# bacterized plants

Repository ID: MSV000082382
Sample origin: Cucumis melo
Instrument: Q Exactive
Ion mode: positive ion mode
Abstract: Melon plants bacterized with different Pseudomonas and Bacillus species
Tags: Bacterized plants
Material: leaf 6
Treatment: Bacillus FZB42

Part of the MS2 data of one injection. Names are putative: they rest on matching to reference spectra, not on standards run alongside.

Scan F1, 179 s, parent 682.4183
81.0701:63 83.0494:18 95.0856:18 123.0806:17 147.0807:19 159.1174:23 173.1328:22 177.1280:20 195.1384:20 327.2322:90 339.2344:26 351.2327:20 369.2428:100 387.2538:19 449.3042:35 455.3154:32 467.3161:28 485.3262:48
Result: Peaks explained: 369.2428 C24H33O3+, 327.2322 C22H31O2+, 81.0701 C6H9+. C36H60NO11+; most likely C36H56O11 as [M+NH4]+. No structure assigned. Class: Steroids and steroid derivatives.

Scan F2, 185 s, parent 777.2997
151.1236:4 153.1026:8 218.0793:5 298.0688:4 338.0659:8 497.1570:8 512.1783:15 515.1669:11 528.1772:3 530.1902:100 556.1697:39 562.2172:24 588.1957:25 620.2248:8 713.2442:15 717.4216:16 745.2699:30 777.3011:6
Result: Unknown.

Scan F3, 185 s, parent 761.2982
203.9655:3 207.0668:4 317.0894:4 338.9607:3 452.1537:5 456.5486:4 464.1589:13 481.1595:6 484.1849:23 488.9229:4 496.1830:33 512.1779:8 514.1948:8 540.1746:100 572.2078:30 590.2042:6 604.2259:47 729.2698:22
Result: Unknown.

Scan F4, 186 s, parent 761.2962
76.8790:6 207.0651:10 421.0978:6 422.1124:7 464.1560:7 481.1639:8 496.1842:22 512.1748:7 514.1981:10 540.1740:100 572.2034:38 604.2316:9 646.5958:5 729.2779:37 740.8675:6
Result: Not annotated.

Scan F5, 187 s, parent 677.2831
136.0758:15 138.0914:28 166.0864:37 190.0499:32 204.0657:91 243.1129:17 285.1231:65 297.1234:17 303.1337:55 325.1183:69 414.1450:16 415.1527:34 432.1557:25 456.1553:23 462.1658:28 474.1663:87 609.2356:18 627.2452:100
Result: Assigned ions: 627.2452 C34H35N4O8+, 474.1663 C26H24N3O6+, 325.1183 C18H17N2O4+, 204.0657 C11H10NO3+. C35H41N4O10+; most likely C35H40N4O10 as [M+H]+. No structure assigned.

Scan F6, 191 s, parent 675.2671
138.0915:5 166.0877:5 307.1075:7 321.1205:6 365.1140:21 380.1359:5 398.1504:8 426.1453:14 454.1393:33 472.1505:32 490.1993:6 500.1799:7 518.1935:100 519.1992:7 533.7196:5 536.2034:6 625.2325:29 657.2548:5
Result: Assigned ions: 518.1935 C28H28N3O7+, 472.1505 C26H22N3O6+, 454.1393 C26H20N3O5+. C35H39N4O10+; most likely C35H38N4O10 as [M+H]+. No structure assigned. Class: Tetrapyrroles and derivatives.

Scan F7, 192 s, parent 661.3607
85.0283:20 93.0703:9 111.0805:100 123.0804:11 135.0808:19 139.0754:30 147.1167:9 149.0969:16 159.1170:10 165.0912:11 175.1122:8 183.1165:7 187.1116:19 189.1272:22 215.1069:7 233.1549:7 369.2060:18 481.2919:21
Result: Fragment formulas: 189.1272 C13H17O+, 187.1116 C13H15O+, 139.0754 C8H11O2+, 135.0808 C9H11O+, 111.0805 C7H11O+, 85.0283 C4H5O2+. Ion formula C36H53O11+; adduct and structure open.

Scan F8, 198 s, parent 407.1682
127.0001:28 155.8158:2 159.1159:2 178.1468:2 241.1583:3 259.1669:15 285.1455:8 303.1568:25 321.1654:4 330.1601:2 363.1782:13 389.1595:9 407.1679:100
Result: Main product ions: 303.1568 C16H24NaO4+, 127.0001 C3H4NaO4+. C19H28NaO8+; most likely C19H28O8 as [M+Na]+. No structure assigned.

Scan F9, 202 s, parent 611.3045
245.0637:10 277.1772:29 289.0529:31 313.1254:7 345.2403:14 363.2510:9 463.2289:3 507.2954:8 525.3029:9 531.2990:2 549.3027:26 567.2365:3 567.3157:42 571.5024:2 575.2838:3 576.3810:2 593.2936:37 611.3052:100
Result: C29H48NaO12+; most likely C29H48O12 as [M+Na]+. No structure assigned. Class: Prenol lipids.

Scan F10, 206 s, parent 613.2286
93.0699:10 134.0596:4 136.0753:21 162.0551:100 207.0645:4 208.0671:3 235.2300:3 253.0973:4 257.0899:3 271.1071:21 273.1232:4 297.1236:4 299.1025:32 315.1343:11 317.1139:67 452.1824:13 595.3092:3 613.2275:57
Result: Unassigned.

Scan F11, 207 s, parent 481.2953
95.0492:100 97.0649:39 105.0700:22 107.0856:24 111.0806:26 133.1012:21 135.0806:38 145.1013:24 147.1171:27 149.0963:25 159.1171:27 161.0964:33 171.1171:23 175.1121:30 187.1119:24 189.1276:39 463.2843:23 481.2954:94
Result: Main product ions: 189.1276 C13H17O+, 135.0806 C9H11O+, 97.0649 C6H9O+, 95.0492 C6H7O+. Ion formula C30H41O5+; adduct and structure open. Class: Steroids and steroid derivatives.

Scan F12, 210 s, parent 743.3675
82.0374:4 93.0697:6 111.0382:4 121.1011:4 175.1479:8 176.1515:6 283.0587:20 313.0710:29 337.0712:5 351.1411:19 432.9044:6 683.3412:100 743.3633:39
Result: Unknown.

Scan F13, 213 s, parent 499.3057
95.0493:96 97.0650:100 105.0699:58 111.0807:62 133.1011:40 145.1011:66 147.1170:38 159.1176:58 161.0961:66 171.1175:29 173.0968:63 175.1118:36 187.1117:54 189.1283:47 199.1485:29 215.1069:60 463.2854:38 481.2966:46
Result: Peaks explained: 161.0961 C11H13O+, 145.1011 C11H13+, 97.0650 C6H9O+, 95.0493 C6H7O+. Ion formula C30H43O6+; adduct and structure open.

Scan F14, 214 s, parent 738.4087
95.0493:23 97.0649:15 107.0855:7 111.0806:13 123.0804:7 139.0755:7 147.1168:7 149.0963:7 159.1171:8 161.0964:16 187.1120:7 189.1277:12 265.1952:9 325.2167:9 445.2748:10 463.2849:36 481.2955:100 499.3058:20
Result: Peaks explained: 481.2955 C30H41O5+, 95.0493 C6H7O+. [M+NH4]+ of C38H56O13. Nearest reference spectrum Cucurbitacin B 2-O-beta-D-glucoside, CC(=O)OC(C)(C)C=CC(=O)C(C)(O)C1C(O)CC2(C)C3CC=C4C(CC(OC5OC(CO)C(O)C(O)C5O)C(=O)C4(C)C)C3(C)C(=O)CC12C; the fit is partial, so an isomer is as likely. Belongs to Steroids and steroid derivatives.

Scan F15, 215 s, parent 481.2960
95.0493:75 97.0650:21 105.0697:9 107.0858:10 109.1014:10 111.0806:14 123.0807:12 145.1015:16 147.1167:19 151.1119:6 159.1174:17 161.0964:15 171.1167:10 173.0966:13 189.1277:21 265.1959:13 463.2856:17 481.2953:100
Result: Assigned ions: 189.1277 C13H17O+, 95.0493 C6H7O+. Ion formula C30H41O5+; adduct and structure open.

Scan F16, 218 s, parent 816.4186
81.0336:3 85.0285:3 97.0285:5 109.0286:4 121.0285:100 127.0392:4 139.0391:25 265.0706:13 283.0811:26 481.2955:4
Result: Not annotated.

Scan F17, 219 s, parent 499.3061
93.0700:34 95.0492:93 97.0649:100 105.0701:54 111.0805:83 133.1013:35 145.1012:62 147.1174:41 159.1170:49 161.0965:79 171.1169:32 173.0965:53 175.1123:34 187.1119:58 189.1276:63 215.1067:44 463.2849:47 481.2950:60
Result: Fragments: 161.0965 C11H13O+, 111.0805 C7H11O+, 97.0649 C6H9O+, 95.0492 C6H7O+. Ion formula C30H43O6+; adduct and structure open. Class: Steroids and steroid derivatives.

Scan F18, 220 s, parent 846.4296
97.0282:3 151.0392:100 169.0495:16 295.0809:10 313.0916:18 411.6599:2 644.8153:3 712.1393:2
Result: Unassigned.

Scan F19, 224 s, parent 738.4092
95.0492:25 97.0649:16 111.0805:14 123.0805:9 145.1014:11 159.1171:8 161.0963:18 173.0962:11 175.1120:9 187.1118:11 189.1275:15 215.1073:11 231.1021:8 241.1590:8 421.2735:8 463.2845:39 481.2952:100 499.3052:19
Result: Main product ions: 481.2952 C30H41O5+, 95.0492 C6H7O+. C38H56O13, [M+NH4]+: Cucurbitacin B 2-O-beta-D-glucoside or an isomer (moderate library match). CC(C)(C=CC(=O)C(C)(O)C1C(O)CC2(C)C3CC=C4C(CC(OC5OC(CO)C(O)C(O)C5O)C(=O)C4(C)C)C3(C)C(=O)CC12C)OC(C)=O. Belongs to Lipids and lipid-like molecules > Steroids and steroid derivatives.

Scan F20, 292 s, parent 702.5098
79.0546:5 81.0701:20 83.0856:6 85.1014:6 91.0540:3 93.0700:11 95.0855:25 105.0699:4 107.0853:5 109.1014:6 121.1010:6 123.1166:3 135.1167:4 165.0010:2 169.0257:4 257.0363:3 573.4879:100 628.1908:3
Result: Assigned ions: 573.4879 C37H65O4+, 121.1010 C9H13+, 109.1014 C8H13+, 95.0855 C7H11+, 93.0700 C7H9+, 81.0701 C6H9+. Ion formula C38H73NO8P+; adduct and structure open.

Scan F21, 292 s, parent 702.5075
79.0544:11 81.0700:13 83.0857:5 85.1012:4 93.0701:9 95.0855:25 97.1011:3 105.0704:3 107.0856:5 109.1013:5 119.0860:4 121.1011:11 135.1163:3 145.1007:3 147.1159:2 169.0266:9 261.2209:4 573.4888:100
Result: Fragment formulas: 573.4888 C37H65O4+, 95.0855 C7H11+, 81.0700 C6H9+, 79.0544 C6H7+. Ion formula C38H73NO8P+; adduct and structure open. Class: Glycerophospholipids.

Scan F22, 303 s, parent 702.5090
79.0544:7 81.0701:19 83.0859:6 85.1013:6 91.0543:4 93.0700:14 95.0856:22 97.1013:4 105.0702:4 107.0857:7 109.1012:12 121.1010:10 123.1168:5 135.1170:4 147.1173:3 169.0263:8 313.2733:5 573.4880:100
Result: Peaks explained: 573.4880 C37H65O4+, 95.0856 C7H11+, 93.0700 C7H9+, 81.0701 C6H9+. Ion formula C38H73NO8P+; adduct and structure open. Class: Glycerophospholipids.

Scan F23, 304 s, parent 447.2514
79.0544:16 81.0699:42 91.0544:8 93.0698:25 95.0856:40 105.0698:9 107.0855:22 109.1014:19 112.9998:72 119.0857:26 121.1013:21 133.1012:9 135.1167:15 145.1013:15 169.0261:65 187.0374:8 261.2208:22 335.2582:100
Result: Main product ions: 335.2582 C21H35O3+, 169.0261 C4H10O5P+, 119.0857 C9H11+, 112.9998 CH6O4P+, 95.0856 C7H11+, 81.0699 C6H9+. C22H40O7P+; most likely C22H39O7P as [M+H]+. No structure assigned. Class: Glycerophospholipids.
Possible structures for C22H39O7P [M+H]+ (probability): CCC=CCC=CCC=CCCCCCCCC(=O)OCC(O)COP(=O)(O)OC (in silico) 11% | CCC=CCC=CCC=CCCCCCCCC(=O)OC(CO)COP(=O)(O)OC (in silico) 4% | none of these 85%

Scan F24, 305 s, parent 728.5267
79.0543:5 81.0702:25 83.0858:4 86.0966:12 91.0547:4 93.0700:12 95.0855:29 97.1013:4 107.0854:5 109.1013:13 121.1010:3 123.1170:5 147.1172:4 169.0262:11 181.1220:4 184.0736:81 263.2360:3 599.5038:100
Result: Assigned ions: 599.5038 C39H67O4+, 184.0736 C5H15NO4P+, 109.1013 C8H13+, 95.0855 C7H11+, 93.0700 C7H9+, 81.0702 C6H9+. phosphatidylcholine; PC 32:3; C40H74NO8P; [M+H]+.

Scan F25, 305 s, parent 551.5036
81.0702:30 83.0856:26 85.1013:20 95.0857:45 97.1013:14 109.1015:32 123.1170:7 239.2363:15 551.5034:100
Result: Fragments: 109.1015 C8H13+, 95.0857 C7H11+, 83.0856 C6H11+, 81.0702 C6H9+. Ion formula C35H67O4+; adduct and structure open.

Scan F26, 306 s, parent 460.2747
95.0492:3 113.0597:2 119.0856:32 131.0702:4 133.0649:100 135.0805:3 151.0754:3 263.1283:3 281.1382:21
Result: Not annotated.

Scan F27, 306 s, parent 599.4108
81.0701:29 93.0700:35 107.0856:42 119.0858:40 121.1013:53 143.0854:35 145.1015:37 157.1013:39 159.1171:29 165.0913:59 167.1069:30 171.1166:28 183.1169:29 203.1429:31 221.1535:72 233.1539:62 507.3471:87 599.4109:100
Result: Assigned ions: 507.3471 C33H47O4+, 233.1539 C15H21O2+, 221.1535 C14H21O2+, 165.0913 C10H13O2+, 121.1013 C9H13+, 107.0856 C8H11+. Ion formula C40H55O4+; adduct and structure open. Class: Prenol lipids.

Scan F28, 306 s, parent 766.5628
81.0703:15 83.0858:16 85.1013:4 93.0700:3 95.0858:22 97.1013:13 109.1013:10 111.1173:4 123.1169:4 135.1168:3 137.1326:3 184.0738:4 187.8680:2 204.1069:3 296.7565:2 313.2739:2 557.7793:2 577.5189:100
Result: Fragment formulas: 577.5189 C37H69O4+, 95.0858 C7H11+, 83.0858 C6H11+. PG 34:1, C40H77O10P, [M+NH4]+; phosphatidylglycerol (or its isomer BMP) by its class-specific fragments.

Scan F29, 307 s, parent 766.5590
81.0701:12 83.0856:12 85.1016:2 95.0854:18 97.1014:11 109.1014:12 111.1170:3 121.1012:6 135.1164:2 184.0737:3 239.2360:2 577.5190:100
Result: Peaks explained: 577.5190 C37H69O4+, 109.1014 C8H13+, 97.1014 C7H13+, 95.0854 C7H11+, 83.0856 C6H11+, 81.0701 C6H9+. Lipid: PG 34:1 (C40H77O10P, [M+NH4]+). Sum composition; the individual chains are not resolved.
